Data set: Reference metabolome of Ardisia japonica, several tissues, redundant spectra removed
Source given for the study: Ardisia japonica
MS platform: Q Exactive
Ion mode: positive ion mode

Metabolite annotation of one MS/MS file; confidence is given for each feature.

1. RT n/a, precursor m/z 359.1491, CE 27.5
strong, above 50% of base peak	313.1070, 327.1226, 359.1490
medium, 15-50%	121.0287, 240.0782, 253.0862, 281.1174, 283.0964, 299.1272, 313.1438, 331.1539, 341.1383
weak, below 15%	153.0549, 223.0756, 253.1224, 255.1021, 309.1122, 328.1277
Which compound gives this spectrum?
Likely formula C20H22O6 ([M+H]+, ion C20H23O6+). Likely class: 2-arylbenzofuran flavonoids.
Assigned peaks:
121.0287 C7H5O2+
153.0549 C8H9O3+
223.0756 C15H11O2+
240.0782 C15H12O3+•
253.0862 C16H13O3+
253.1224 C17H17O2+
255.1021 C16H15O3+
281.1174 C18H17O3+ (C2H6O3 lost)
283.0964 C17H15O4+ (C3H8O2 lost)
299.1272 C18H19O4+ (C2H4O2 lost)
309.1122 C19H17O4+ (CH6O2 lost)
313.1070 C18H17O5+ (C2H6O lost)
313.1438 C19H21O4+ (CH2O2 lost)
327.1226 C19H19O5+ (CH4O lost)
331.1539 C19H23O5+ (CO lost)
341.1383 C20H21O5+ (H2O lost)
359.1490 C20H23O6+ precursor
Structure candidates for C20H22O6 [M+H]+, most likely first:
COc1cc(-c2cc3cc(CCCO)cc(OC)c3o2)cc(OC)c1O, p=0.49
not listed, p=0.51

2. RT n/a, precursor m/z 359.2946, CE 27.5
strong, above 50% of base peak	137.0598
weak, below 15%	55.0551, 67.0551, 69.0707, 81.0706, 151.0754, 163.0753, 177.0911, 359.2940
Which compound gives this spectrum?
Ion formula C24H39O2+; adduct and structure open.
Assigned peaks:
55.0551 C4H7+
67.0551 C5H7+
69.0707 C5H9+
81.0706 C6H9+
137.0598 C8H9O2+
151.0754 C9H11O2+
163.0753 C10H11O2+
177.0911 C11H13O2+
359.2940 C24H39O2+ precursor

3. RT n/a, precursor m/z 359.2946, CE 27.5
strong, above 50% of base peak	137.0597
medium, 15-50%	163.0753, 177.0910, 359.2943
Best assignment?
Ion formula C24H39O2+; adduct and structure open.
Assigned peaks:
137.0597 C8H9O2+
163.0753 C10H11O2+
177.0910 C11H13O2+
359.2943 C24H39O2+ precursor

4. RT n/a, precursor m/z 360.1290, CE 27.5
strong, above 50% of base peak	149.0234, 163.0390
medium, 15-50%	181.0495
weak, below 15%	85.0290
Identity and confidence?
Likely formula C15H18O9 ([M+NH4]+, ion C15H22NO9+). Likely class: Organooxygen compounds.
Assigned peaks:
85.0290 C4H5O2+
149.0234 C8H5O3+
163.0390 C9H7O3+
181.0495 C9H9O4+
Structure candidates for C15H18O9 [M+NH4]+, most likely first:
COC(=O)c1ccccc1C(=O)OC1OC(CO)C(O)C(O)C1O (in silico), p=0.15
not listed, p=0.85

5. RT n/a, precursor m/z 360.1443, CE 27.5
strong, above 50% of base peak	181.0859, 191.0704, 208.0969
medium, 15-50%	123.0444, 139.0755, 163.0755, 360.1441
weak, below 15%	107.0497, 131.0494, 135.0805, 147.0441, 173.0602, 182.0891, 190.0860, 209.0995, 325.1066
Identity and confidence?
Ion formula C19H22NO6+; adduct and structure open.
Assigned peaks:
107.0497 C7H7O+
123.0444 C7H7O2+
131.0494 C9H7O+
135.0805 C9H11O+
139.0755 C8H11O2+
147.0441 C9H7O2+
163.0755 C10H11O2+
173.0602 C11H9O2+
181.0859 C10H13O3+
190.0860 C11H12NO2+
191.0704 C11H11O3+
208.0969 C11H14NO3+
325.1066 C19H17O5+ (H2O + NH3 lost)
360.1441 C19H22NO6+ precursor

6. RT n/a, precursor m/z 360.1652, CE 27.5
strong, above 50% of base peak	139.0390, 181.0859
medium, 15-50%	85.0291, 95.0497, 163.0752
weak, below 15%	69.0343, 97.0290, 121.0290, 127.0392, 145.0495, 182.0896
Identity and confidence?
Likely formula C16H22O8 ([M+NH4]+, ion C16H26NO8+).
Assigned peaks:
69.0343 C4H5O+
85.0291 C4H5O2+
95.0497 C6H7O+
97.0290 C5H5O2+
121.0290 C7H5O2+
127.0392 C6H7O3+
139.0390 C7H7O3+
145.0495 C6H9O4+
163.0752 C10H11O2+
181.0859 C10H13O3+
Structure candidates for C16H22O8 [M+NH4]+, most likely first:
CC(C)c1ccc(C(=O)O)cc1OC1OC(CO)C(O)C(O)C1O (in silico), p=0.13
not listed, p=0.87

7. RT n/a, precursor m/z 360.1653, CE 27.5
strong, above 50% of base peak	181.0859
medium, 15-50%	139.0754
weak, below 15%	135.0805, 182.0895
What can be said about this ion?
Likely formula C16H22O8 ([M+NH4]+, ion C16H26NO8+). Likely class: Organooxygen compounds.
Assigned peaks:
135.0805 C9H11O+
139.0754 C8H11O2+
181.0859 C10H13O3+

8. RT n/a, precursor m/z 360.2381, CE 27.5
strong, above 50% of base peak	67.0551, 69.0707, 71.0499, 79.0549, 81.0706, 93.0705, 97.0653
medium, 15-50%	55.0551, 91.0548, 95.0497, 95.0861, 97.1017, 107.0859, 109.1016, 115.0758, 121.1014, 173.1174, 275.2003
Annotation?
Likely formula C18H30O6 ([M+NH4]+, ion C18H34NO6+).
Assigned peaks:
55.0551 C4H7+
67.0551 C5H7+
69.0707 C5H9+
71.0499 C4H7O+
79.0549 C6H7+
81.0706 C6H9+
91.0548 C7H7+
93.0705 C7H9+
95.0497 C6H7O+
95.0861 C7H11+
97.0653 C6H9O+
97.1017 C7H13+
107.0859 C8H11+
109.1016 C8H13+
115.0758 C6H11O2+
121.1014 C9H13+
173.1174 C9H17O3+

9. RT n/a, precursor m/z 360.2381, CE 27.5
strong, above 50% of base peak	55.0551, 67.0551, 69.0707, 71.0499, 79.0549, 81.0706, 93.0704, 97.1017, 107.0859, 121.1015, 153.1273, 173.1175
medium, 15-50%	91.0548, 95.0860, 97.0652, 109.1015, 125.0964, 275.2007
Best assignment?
Likely formula C18H30O6 ([M+NH4]+, ion C18H34NO6+).
Assigned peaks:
55.0551 C4H7+
67.0551 C5H7+
69.0707 C5H9+
71.0499 C4H7O+
79.0549 C6H7+
81.0706 C6H9+
91.0548 C7H7+
93.0704 C7H9+
95.0860 C7H11+
97.0652 C6H9O+
97.1017 C7H13+
107.0859 C8H11+
109.1015 C8H13+
121.1015 C9H13+
125.0964 C8H13O+
153.1273 C10H17O+
173.1175 C9H17O3+

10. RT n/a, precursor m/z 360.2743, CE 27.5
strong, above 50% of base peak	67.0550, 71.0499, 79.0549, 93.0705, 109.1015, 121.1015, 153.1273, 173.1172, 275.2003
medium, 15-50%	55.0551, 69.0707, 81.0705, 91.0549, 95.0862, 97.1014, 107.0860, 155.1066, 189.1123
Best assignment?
Likely formula C19H34O5 ([M+NH4]+, ion C19H38NO5+). Likely class: Fatty Acyls.
Assigned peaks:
55.0551 C4H7+
67.0550 C5H7+
69.0707 C5H9+
71.0499 C4H7O+
79.0549 C6H7+
81.0705 C6H9+
91.0549 C7H7+
93.0705 C7H9+
95.0862 C7H11+
97.1014 C7H13+
107.0860 C8H11+
109.1015 C8H13+
121.1015 C9H13+
153.1273 C10H17O+
155.1066 C9H15O2+
173.1172 C9H17O3+
189.1123 C9H17O4+
275.2003 C18H27O2+ (CH11NO3 lost)

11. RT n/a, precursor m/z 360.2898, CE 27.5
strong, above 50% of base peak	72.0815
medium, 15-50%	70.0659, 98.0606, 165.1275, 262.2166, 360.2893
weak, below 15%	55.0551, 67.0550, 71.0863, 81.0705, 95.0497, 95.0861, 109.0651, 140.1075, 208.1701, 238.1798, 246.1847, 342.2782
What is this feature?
Ion formula C23H38NO2+; adduct and structure open.
Assigned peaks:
55.0551 C4H7+
67.0550 C5H7+
70.0659 C4H8N+
71.0863 C5H11+
72.0815 C4H10N+
81.0705 C6H9+
95.0497 C6H7O+
95.0861 C7H11+
98.0606 C5H8NO+
109.0651 C7H9O+
140.1075 C8H14NO+
165.1275 C11H17O+
208.1701 C13H22NO+
238.1798 C14H24NO2+
246.1847 C16H24NO+
262.2166 C17H28NO+ (C6H10O lost)
342.2782 C23H36NO+ (H2O lost)
360.2893 C23H38NO2+ precursor

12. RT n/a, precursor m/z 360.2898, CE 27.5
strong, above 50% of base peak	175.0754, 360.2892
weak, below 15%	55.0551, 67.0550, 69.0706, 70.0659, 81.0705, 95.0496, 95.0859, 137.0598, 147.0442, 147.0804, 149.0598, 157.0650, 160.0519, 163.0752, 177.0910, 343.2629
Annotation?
Likely formula C23H37NO2 ([M+H]+, ion C23H38NO2+).
Assigned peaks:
55.0551 C4H7+
67.0550 C5H7+
69.0706 C5H9+
70.0659 C4H8N+
81.0705 C6H9+
95.0496 C6H7O+
95.0859 C7H11+
137.0598 C8H9O2+
147.0442 C9H7O2+
147.0804 C10H11O+
149.0598 C9H9O2+
157.0650 C11H9O+
160.0519 C10H8O2+•
163.0752 C10H11O2+
175.0754 C11H11O2+
177.0910 C11H13O2+
343.2629 C23H35O2+ (NH3 lost)
360.2892 C23H38NO2+ precursor

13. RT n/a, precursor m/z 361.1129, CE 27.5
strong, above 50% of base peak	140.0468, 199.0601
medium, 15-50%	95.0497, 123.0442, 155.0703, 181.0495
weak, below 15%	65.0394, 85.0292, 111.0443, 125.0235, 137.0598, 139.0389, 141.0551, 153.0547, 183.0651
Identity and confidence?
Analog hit: 1-O-(3,4,5-Trimethoxybenzoyl)-b-D-glucopyranoside | COc1cc(C(=O)OC2OC(CO)C(O)C(O)C2O)cc(OC)c1OC | [M+H]+ | delta -14.0157 | -CH2. Likely C15H20O10, observed as [M+H]+. Suggests one CH2 fewer (demethylated form or lower homolog). Treat the relationship as a lead only.
Assigned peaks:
95.0497 C6H7O+
111.0443 C6H7O2+
123.0442 C7H7O2+
125.0235 C6H5O3+
137.0598 C8H9O2+
139.0389 C7H7O3+
140.0468 C7H8O3+•
141.0551 C7H9O3+
153.0547 C8H9O3+
155.0703 C8H11O3+
181.0495 C9H9O4+
199.0601 C9H11O5+

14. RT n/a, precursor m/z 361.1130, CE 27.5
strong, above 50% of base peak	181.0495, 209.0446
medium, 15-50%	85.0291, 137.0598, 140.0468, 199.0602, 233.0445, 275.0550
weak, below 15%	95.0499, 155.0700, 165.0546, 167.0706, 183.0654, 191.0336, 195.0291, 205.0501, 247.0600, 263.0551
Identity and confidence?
Likely formula C15H20O10 ([M+H]+, ion C15H21O10+).
Assigned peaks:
85.0291 C4H5O2+
95.0499 C6H7O+
137.0598 C8H9O2+
140.0468 C7H8O3+•
155.0700 C8H11O3+
165.0546 C9H9O3+
167.0706 C9H11O3+
181.0495 C9H9O4+
183.0654 C9H11O4+
191.0336 C10H7O4+
195.0291 C9H7O5+
199.0602 C9H11O5+
209.0446 C10H9O5+
233.0445 C12H9O5+
247.0600 C13H11O5+
263.0551 C13H11O6+ (C2H10O4 lost)
275.0550 C14H11O6+ (CH10O4 lost)

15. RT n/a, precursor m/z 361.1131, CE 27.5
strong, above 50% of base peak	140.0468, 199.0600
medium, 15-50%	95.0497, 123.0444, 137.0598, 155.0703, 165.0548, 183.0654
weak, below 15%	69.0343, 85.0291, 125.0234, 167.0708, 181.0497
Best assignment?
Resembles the [M+H]+ spectrum of 1-O-(3,4,5-Trimethoxybenzoyl)-b-D-glucopyranoside (COc1cc(C(=O)OC2OC(CO)C(O)C(O)C2O)cc(OC)c1OC, m/z 375.1286); the precursor differs by -CH2. Ion C15H21O10+, neutral C15H20O10. Treat the relationship as a lead only.
Assigned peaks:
95.0497 C6H7O+
123.0444 C7H7O2+
125.0234 C6H5O3+
137.0598 C8H9O2+
140.0468 C7H8O3+•
155.0703 C8H11O3+
167.0708 C9H11O3+
181.0497 C9H9O4+
199.0600 C9H11O5+

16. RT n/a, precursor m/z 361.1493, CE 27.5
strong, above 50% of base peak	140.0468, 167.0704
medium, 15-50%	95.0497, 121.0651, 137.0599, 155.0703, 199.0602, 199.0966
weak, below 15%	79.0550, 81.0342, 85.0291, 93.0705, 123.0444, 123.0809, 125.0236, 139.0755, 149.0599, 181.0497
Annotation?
Likely formula C16H24O9 ([M+H]+, ion C16H25O9+).
Assigned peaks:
79.0550 C6H7+
81.0342 C5H5O+
85.0291 C4H5O2+
93.0705 C7H9+
95.0497 C6H7O+
121.0651 C8H9O+
123.0444 C7H7O2+
123.0809 C8H11O+
125.0236 C6H5O3+
137.0599 C8H9O2+
139.0755 C8H11O2+
140.0468 C7H8O3+•
149.0599 C9H9O2+
155.0703 C8H11O3+
167.0704 C9H11O3+
181.0497 C9H9O4+
199.0602 C9H11O5+
199.0966 C10H15O4+

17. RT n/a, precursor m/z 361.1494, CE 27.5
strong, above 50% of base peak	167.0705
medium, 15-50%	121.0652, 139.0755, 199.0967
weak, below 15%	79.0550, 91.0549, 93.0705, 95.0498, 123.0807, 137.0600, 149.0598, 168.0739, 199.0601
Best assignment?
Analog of Dehydrologanin (COC(=O)C1=COC(OC2OC(CO)C(O)C(O)C2O)C2C(C)C(=O)CC12); mass difference -27.9949, -CO. Formula C16H24O9, [M+H]+. Treat the relationship as a lead only.
Assigned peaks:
91.0549 C7H7+
93.0705 C7H9+
121.0652 C8H9O+
123.0807 C8H11O+
137.0600 C8H9O2+
139.0755 C8H11O2+
149.0598 C9H9O2+
167.0705 C9H11O3+
199.0967 C10H15O4+

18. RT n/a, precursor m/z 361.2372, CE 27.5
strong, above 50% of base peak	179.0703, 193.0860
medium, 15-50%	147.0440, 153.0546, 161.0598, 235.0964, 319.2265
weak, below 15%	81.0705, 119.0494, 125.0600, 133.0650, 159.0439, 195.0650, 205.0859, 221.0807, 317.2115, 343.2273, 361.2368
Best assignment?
Ion formula C22H33O4+; adduct and structure open.
Assigned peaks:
81.0705 C6H9+
119.0494 C8H7O+
125.0600 C7H9O2+
133.0650 C9H9O+
147.0440 C9H7O2+
153.0546 C8H9O3+
159.0439 C10H7O2+
161.0598 C10H9O2+
179.0703 C10H11O3+
193.0860 C11H13O3+
195.0650 C10H11O4+
205.0859 C12H13O3+
221.0807 C12H13O4+
235.0964 C13H15O4+
317.2115 C20H29O3+ (C2H4O lost)
319.2265 C20H31O3+ (C2H2O lost)
343.2273 C22H31O3+ (H2O lost)
361.2368 C22H33O4+ precursor

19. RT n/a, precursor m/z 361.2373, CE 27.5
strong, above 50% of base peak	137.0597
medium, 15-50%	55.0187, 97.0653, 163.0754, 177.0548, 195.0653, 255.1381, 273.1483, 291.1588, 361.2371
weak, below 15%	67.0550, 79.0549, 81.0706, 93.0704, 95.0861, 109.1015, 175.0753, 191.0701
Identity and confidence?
Ion formula C22H33O4+; adduct and structure open.
Assigned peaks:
55.0187 C3H3O+
67.0550 C5H7+
79.0549 C6H7+
81.0706 C6H9+
93.0704 C7H9+
95.0861 C7H11+
97.0653 C6H9O+
109.1015 C8H13+
137.0597 C8H9O2+
163.0754 C10H11O2+
175.0753 C11H11O2+
177.0548 C10H9O3+
191.0701 C11H11O3+
195.0653 C10H11O4+
273.1483 C17H21O3+ (C5H12O lost)
291.1588 C17H23O4+ (C5H10 lost)
361.2371 C22H33O4+ precursor

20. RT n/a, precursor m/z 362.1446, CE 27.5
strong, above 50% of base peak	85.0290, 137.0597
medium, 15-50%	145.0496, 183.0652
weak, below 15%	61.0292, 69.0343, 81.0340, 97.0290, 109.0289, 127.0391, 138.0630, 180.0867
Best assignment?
Likely formula C15H20O9 ([M+NH4]+, ion C15H24NO9+).
Assigned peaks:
61.0292 C2H5O2+
69.0343 C4H5O+
81.0340 C5H5O+
85.0290 C4H5O2+
97.0290 C5H5O2+
109.0289 C6H5O2+
127.0391 C6H7O3+
137.0597 C8H9O2+
145.0496 C6H9O4+
180.0867 C6H14NO5+
183.0652 C9H11O4+

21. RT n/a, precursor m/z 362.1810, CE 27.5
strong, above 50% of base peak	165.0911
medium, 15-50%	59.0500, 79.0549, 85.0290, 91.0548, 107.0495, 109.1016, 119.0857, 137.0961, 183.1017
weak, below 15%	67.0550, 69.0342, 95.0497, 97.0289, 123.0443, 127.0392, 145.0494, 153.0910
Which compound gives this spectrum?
Likely formula C16H24O8 ([M+NH4]+, ion C16H28NO8+).
Assigned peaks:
59.0500 C3H7O+
67.0550 C5H7+
69.0342 C4H5O+
79.0549 C6H7+
85.0290 C4H5O2+
91.0548 C7H7+
95.0497 C6H7O+
97.0289 C5H5O2+
107.0495 C7H7O+
109.1016 C8H13+
119.0857 C9H11+
123.0443 C7H7O2+
127.0392 C6H7O3+
137.0961 C9H13O+
145.0494 C6H9O4+
153.0910 C9H13O2+
165.0911 C10H13O2+
183.1017 C10H15O3+
Structure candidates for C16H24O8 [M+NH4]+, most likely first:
CC(C)c1cc(O)c(CO)cc1OC1OC(CO)C(O)C(O)C1O (in silico), p=0.14
not listed, p=0.86

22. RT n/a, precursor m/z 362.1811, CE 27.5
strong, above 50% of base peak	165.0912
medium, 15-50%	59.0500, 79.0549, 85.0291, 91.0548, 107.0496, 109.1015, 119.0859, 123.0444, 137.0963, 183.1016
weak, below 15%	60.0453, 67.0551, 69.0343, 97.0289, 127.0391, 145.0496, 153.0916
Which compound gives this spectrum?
Likely formula C16H24O8 ([M+NH4]+, ion C16H28NO8+).
Assigned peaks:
59.0500 C3H7O+
67.0551 C5H7+
69.0343 C4H5O+
79.0549 C6H7+
85.0291 C4H5O2+
91.0548 C7H7+
97.0289 C5H5O2+
107.0496 C7H7O+
109.1015 C8H13+
119.0859 C9H11+
123.0444 C7H7O2+
127.0391 C6H7O3+
137.0963 C9H13O+
145.0496 C6H9O4+
153.0916 C9H13O2+
165.0912 C10H13O2+
183.1016 C10H15O3+
Structure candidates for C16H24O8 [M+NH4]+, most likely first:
CC(C)c1cc(O)c(CO)cc1OC1OC(CO)C(O)C(O)C1O (in silico), p=0.14
not listed, p=0.86

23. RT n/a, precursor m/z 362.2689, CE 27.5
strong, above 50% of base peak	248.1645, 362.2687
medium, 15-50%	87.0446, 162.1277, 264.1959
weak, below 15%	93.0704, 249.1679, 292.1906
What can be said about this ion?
Ion formula C22H36NO3+; adduct and structure open.
Assigned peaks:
87.0446 C4H7O2+
93.0704 C7H9+
162.1277 C11H16N+
248.1645 C15H22NO2+
264.1959 C16H26NO2+ (C6H10O lost)
292.1906 C17H26NO3+ (C5H10 lost)
362.2687 C22H36NO3+ precursor

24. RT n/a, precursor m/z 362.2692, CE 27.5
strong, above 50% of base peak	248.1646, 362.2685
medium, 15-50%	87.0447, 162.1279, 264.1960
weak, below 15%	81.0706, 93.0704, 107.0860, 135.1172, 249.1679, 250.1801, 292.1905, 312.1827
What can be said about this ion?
Ion formula C22H36NO3+; adduct and structure open.
Assigned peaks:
81.0706 C6H9+
87.0447 C4H7O2+
93.0704 C7H9+
107.0860 C8H11+
135.1172 C10H15+
162.1279 C11H16N+
248.1646 C15H22NO2+
250.1801 C15H24NO2+
264.1960 C16H26NO2+ (C6H10O lost)
292.1905 C17H26NO3+ (C5H10 lost)
362.2685 C22H36NO3+ precursor

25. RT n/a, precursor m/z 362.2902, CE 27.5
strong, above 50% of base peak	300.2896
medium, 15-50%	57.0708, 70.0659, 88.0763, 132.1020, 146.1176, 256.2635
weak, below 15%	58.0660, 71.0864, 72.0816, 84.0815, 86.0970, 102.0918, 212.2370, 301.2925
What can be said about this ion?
Ion formula C19H40NO5+; adduct and structure open.
Assigned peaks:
57.0708 C4H9+
71.0864 C5H11+
212.2370 C14H30N+
256.2635 C16H34NO+
300.2896 C18H38NO2+ (CH2O3 lost)

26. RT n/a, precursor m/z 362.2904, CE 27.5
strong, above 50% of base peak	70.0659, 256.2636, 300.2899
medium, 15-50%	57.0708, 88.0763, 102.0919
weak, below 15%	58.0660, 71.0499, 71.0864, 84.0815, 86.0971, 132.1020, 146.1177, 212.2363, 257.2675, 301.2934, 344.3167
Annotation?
Ion formula C19H40NO5+; adduct and structure open.
Assigned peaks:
57.0708 C4H9+
71.0499 C4H7O+
71.0864 C5H11+
256.2636 C16H34NO+
300.2899 C18H38NO2+ (CH2O3 lost)

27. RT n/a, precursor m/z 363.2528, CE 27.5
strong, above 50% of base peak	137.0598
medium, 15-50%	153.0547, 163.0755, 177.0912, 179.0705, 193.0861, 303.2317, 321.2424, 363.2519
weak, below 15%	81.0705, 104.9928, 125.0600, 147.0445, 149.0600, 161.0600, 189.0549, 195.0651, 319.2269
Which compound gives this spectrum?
Ion formula C22H35O4+; adduct and structure open.
Assigned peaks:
81.0705 C6H9+
125.0600 C7H9O2+
137.0598 C8H9O2+
147.0445 C9H7O2+
149.0600 C9H9O2+
153.0547 C8H9O3+
161.0600 C10H9O2+
163.0755 C10H11O2+
177.0912 C11H13O2+
179.0705 C10H11O3+
189.0549 C11H9O3+
193.0861 C11H13O3+
195.0651 C10H11O4+
303.2317 C20H31O2+ (C2H4O2 lost)
319.2269 C20H31O3+ (C2H4O lost)
321.2424 C20H33O3+ (C2H2O lost)
363.2519 C22H35O4+ precursor

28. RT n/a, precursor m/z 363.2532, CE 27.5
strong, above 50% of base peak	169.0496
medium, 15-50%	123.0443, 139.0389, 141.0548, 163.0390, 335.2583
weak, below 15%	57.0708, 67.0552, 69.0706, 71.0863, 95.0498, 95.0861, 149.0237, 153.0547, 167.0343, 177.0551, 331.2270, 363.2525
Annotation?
Ion formula C22H35O4+; adduct and structure open.
Assigned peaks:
57.0708 C4H9+
67.0552 C5H7+
69.0706 C5H9+
71.0863 C5H11+
95.0498 C6H7O+
95.0861 C7H11+
123.0443 C7H7O2+
139.0389 C7H7O3+
141.0548 C7H9O3+
149.0237 C8H5O3+
153.0547 C8H9O3+
163.0390 C9H7O3+
167.0343 C8H7O4+
169.0496 C8H9O4+
177.0551 C10H9O3+
331.2270 C21H31O3+ (CH4O lost)
335.2583 C21H35O3+ (CO lost)
363.2525 C22H35O4+ precursor

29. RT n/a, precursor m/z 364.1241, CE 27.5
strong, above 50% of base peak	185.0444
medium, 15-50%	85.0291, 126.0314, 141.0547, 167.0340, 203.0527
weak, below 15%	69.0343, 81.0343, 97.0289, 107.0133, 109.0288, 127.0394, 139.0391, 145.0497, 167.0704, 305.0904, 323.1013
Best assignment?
Likely formula C14H18O10 ([M+NH4]+, ion C14H22NO10+).
Assigned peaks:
69.0343 C4H5O+
81.0343 C5H5O+
85.0291 C4H5O2+
97.0289 C5H5O2+
109.0288 C6H5O2+
126.0314 C6H6O3+•
127.0394 C6H7O3+
139.0391 C7H7O3+
141.0547 C7H9O3+
145.0497 C6H9O4+
167.0340 C8H7O4+
167.0704 C9H11O3+
185.0444 C8H9O5+
